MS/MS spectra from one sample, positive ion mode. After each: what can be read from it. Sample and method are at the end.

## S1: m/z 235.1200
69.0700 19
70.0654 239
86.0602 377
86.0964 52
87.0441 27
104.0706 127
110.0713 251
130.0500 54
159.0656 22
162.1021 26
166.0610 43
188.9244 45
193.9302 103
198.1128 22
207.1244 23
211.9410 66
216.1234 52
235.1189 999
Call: [M+H]+ of C11H14N4O2: Cyclo(his-pro), O=C1C(Cc2cnc[nH]2)N=C(O)C2CCCN12. Retention time: 1.6 min.
Structure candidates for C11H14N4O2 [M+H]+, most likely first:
- Cyclo(his-pro), O=C1C(Cc2cnc[nH]2)N=C(O)C2CCCN12, p=0.91
- other, p=0.09
Assigned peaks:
- 235.1189: C11H15N4O2+ precursor
- 207.1244: C10H15N4O+
- 166.0610: C7H8N3O2+
- 162.1021: C9H12N3+
- 159.0656: C8H7N4+
- 110.0713: C5H8N3+ histidine immonium
- 104.0706: C4H10NO2+
- 87.0441: C4H7O2+
- 86.0964: C5H12N+
- 86.0602: C4H8NO+
- 70.0654: C4H8N+ pyrrolinium (proline/pyrrolidine immonium)
- 69.0700: C5H9+

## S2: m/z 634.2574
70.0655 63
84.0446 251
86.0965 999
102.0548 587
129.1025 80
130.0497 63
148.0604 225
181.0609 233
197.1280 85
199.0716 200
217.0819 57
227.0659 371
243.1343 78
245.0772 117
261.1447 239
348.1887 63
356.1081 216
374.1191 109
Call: C25H40N5O14+; most likely C25H39N5O14 as [M+H]+. No structure assigned. Class: Polypeptides. Retention time: 1.6 min.
Structure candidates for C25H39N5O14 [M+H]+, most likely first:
- CC(C)CC(NC(=O)C(CCC(=O)O)NC(=O)C(CC(=O)O)NC(=O)C(N)CCC(=O)O)C(=O)NC(CCC(=O)O)C(=O)O (in silico), p=0.12
- CC(C)CC(NC(=O)C(CCC(=O)O)NC(=O)C(CCC(=O)O)NC(=O)C(CCC(=O)O)NC(=O)C(N)CC(=O)O)C(=O)O, p=0.04
- other, p=0.84
Assigned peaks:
- 374.1191: C14H20N3O9+
- 356.1081: C14H18N3O8+
- 348.1887: C13H26N5O6+
- 261.1447: C11H21N2O5+
- 245.0772: C9H13N2O6+
- 243.1343: C11H19N2O4+
- 227.0659: C9H11N2O5+
- 217.0819: C8H13N2O5+
- 199.0716: C8H11N2O4+
- 197.1280: C10H17N2O2+
- 181.0609: C8H9N2O3+
- 148.0604: C5H10NO4+
- 130.0497: C5H8NO3+
- 129.1025: C6H13N2O+
- 102.0548: C4H8NO2+
- 86.0965: C5H12N+
- 84.0446: C4H6NO+
- 70.0655: C4H8N+

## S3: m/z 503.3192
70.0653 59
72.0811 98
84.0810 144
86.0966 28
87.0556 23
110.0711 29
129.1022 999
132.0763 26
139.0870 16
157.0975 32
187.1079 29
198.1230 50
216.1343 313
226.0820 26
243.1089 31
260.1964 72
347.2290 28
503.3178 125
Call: Ion formula C22H43N6O7+; adduct and structure open. Retention time: 1.6 min.
Assigned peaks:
- 503.3178: C22H43N6O7+ precursor
- 260.1964: C12H26N3O3+
- 216.1343: C9H18N3O3+
- 198.1230: C9H16N3O2+
- 129.1022: C6H13N2O+
- 84.0810: C5H10N+
- 72.0811: C4H10N+
- 70.0653: C4H8N+

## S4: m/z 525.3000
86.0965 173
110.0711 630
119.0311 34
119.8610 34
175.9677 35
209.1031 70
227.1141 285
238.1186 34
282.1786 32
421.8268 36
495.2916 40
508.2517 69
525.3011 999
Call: C22H42N6NaO7+; most likely C22H42N6O7 as [M+Na]+. No structure assigned. Another ion of the same compound would help confirm this. Retention time: 1.6 min.
Assigned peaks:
- 525.3011: C22H42N6NaO7+ precursor
- 495.2916: C21H40N6NaO6+
- 282.1786: C12H25N3NaO3+
- 238.1186: C11H16N3O3+
- 227.1141: C9H15N4O3+
- 209.1031: C9H13N4O2+
- 110.0711: C5H8N3+
- 86.0965: C5H12N+

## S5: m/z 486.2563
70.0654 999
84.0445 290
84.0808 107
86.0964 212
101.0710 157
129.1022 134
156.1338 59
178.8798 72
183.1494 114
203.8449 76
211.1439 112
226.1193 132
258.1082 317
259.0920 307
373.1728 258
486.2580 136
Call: C21H36N5O8+; most likely C21H35N5O8 as [M+H]+. No structure assigned. Class: Polypeptides. Retention time: 1.6 min.
Structure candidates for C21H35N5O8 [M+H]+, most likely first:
- CCC(C)C(N)C(=O)N1CCCC1C(=O)NC(CCC(N)=O)C(=O)NC(CCC(=O)O)C(=O)O (in silico), p=0.07
- CC(C)CC(N)C(=O)N1CCCC1C(=O)NC(CCC(N)=O)C(=O)NC(CCC(=O)O)C(=O)O (in silico), p=0.03
- other, p=0.90
Assigned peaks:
- 486.2580: C21H36N5O8+ precursor
- 373.1728: C15H25N4O7+
- 259.0920: C10H15N2O6+
- 258.1082: C10H16N3O5+
- 226.1193: C10H16N3O3+
- 211.1439: C11H19N2O2+
- 183.1494: C10H19N2O+
- 129.1022: C6H13N2O+
- 101.0710: C4H9N2O+
- 86.0964: C5H12N+
- 84.0808: C5H10N+
- 84.0445: C4H6NO+
- 70.0654: C4H8N+

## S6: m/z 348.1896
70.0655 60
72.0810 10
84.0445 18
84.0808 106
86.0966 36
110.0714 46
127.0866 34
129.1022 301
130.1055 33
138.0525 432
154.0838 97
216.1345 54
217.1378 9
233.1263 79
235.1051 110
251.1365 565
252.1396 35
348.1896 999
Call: C16H27N3NaO4+; most likely C16H27N3O4 as [M+Na]+. No structure assigned. Retention time: 1.6 min.
Structure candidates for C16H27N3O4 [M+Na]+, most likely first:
- Ile-Pro-Pro, CCC(C)C(N)C(=O)N1CCCC1C(=O)N1CCCC1C(=O)O, p=0.12
- Leu-Pro-Pro, CC(C)CC(N)C(=O)N1CCCC1C(=O)N1CCCC1C(=O)O, p=0.04
- other, p=0.84
Assigned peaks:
- 348.1896: C16H27N3NaO4+ precursor
- 251.1365: C11H20N2NaO3+
- 235.1051: C10H16N2NaO3+
- 233.1263: C11H18N2NaO2+
- 216.1345: C9H18N3O3+
- 154.0838: C6H13NNaO2+
- 138.0525: C5H9NNaO2+
- 129.1022: C6H13N2O+
- 127.0866: C6H11N2O+
- 110.0714: C5H8N3+
- 86.0966: C5H12N+
- 84.0808: C5H10N+
- 70.0655: C4H8N+

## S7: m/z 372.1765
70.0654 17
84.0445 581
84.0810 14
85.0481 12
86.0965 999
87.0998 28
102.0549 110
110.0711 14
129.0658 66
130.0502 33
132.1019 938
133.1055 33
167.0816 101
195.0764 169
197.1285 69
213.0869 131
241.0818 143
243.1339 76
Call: Ion formula C16H26N3O7+; adduct and structure open. Class: Carboxylic acids and derivatives. Retention time: 1.6 min.
Structure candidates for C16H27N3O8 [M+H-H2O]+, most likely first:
- Glu-Glu-Leu, CC(C)CC(NC(=O)C(CCC(=O)O)NC(=O)C(N)CCC(=O)O)C(=O)O, p=0.10
- Glu-Glu-Ile, CCC(C)C(NC(=O)C(CCC(=O)O)NC(=O)C(N)CCC(=O)O)C(=O)O, p=0.04
- other, p=0.86
Assigned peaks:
- 243.1339: C11H19N2O4+
- 241.0818: C10H13N2O5+
- 213.0869: C9H13N2O4+
- 197.1285: C10H17N2O2+
- 195.0764: C9H11N2O3+
- 167.0816: C8H11N2O2+
- 132.1019: C6H14NO2+
- 129.0658: C5H9N2O2+
- 102.0549: C4H8NO2+
- 86.0965: C5H12N+
- 84.0445: C4H6NO+

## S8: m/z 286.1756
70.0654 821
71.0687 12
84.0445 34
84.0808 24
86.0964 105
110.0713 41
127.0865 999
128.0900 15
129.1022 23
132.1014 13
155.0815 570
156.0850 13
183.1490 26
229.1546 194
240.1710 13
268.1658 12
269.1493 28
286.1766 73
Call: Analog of diprotin A (CCC(C)C(N)C(=O)N1CCCC1C(=O)NC(C(=O)O)C(C)CC); mass difference -56.0626, -C4H8. So [M+H]+ of C13H23N3O4. The scaffold is a hypothesis. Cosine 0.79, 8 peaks. Retention time: 1.7 min.
Assigned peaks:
- 286.1766: C13H24N3O4+ precursor
- 229.1546: C11H21N2O3+
- 183.1490: C10H19N2O+
- 155.0815: C7H11N2O2+
- 132.1014: C6H14NO2+
- 129.1022: C6H13N2O+
- 127.0865: C6H11N2O+
- 86.0964: C5H12N+
- 84.0808: C5H10N+
- 84.0445: C4H6NO+
- 70.0654: C4H8N+

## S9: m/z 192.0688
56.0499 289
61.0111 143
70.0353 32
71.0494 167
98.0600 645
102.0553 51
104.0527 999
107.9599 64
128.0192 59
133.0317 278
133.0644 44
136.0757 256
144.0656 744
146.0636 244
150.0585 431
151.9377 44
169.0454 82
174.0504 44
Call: Level 2: N-acetyl-dl-methionine | C7H13NO3S | [M+H]+ | CSCCC(N=C(C)O)C(=O)O Could also be CCCC(=O)NC(CS)C(=O)O. Belongs to Organic acids and derivatives > Carboxylic acids and derivatives. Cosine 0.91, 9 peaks. Retention time: 1.7 min.
Assigned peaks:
- 150.0585: C5H12NO2S+
- 146.0636: C6H12NOS+
- 144.0656: C6H10NO3+
- 133.0317: C5H9O2S+
- 104.0527: C4H10NS+
- 102.0553: C4H8NO2+
- 98.0600: C5H8NO+
- 61.0111: C2H5S+
- 56.0499: C3H6N+

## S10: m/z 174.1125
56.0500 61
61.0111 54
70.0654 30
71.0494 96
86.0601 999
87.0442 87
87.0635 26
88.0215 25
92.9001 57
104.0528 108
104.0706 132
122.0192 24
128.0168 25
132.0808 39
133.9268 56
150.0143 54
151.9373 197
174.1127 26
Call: C8H16NO3+; most likely C8H15NO3 as [M+H]+. No structure assigned. Class: Carboxylic acids and derivatives. Retention time: 1.7 min.
Assigned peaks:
- 174.1127: C8H16NO3+ precursor
- 104.0706: C4H10NO2+
- 87.0442: C4H7O2+
- 86.0601: C4H8NO+
- 71.0494: C4H7O+
- 56.0500: C3H6N+

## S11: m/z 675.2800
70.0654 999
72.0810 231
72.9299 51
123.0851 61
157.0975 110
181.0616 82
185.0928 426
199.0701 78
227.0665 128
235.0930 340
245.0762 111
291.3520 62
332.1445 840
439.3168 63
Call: C27H43N6O14+; most likely C27H42N6O14 as [M+H]+. No structure assigned. Retention time: 1.8 min.
Structure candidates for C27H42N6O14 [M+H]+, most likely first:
- CC(C)C(NC(=O)C(CC(=O)O)NC(=O)C(N)CCC(=O)O)C(=O)N1CCCC1C(=O)NC(CO)C(=O)NC(CCC(=O)O)C(=O)O (in silico), p=0.10
- other, p=0.90
Assigned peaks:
- 245.0762: C9H13N2O6+
- 227.0665: C9H11N2O5+
- 185.0928: C8H13N2O3+
- 181.0616: C8H9N2O3+
- 157.0975: C7H13N2O2+
- 72.0810: C4H10N+
- 70.0654: C4H8N+

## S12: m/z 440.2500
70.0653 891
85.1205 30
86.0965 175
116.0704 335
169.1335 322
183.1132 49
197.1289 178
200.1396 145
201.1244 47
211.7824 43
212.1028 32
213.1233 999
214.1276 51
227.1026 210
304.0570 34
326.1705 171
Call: C20H34N5O6+; most likely C20H33N5O6 as [M+H]+. No structure assigned. Class: Polypeptides. Retention time: 1.8 min.
Structure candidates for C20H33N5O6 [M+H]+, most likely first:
- CCC(C)C(NC(=O)C(N)CC(N)=O)C(=O)N1CCCC1C(=O)N1CCCC1C(=O)O (in silico), p=0.15
- other, p=0.85
Assigned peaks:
- 326.1705: C15H24N3O5+
- 227.1026: C10H15N2O4+
- 213.1233: C10H17N2O3+
- 200.1396: C9H18N3O2+
- 197.1289: C10H17N2O2+
- 183.1132: C9H15N2O2+
- 169.1335: C9H17N2O+
- 116.0704: C5H10NO2+
- 86.0965: C5H12N+
- 70.0653: C4H8N+

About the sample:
Source given for the study: food fermentation metagenome
Instrument: Q Exactive
Preparation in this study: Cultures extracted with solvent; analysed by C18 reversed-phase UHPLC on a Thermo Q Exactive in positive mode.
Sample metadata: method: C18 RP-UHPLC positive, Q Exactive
Dataset: cheese cultures - Jan 2018
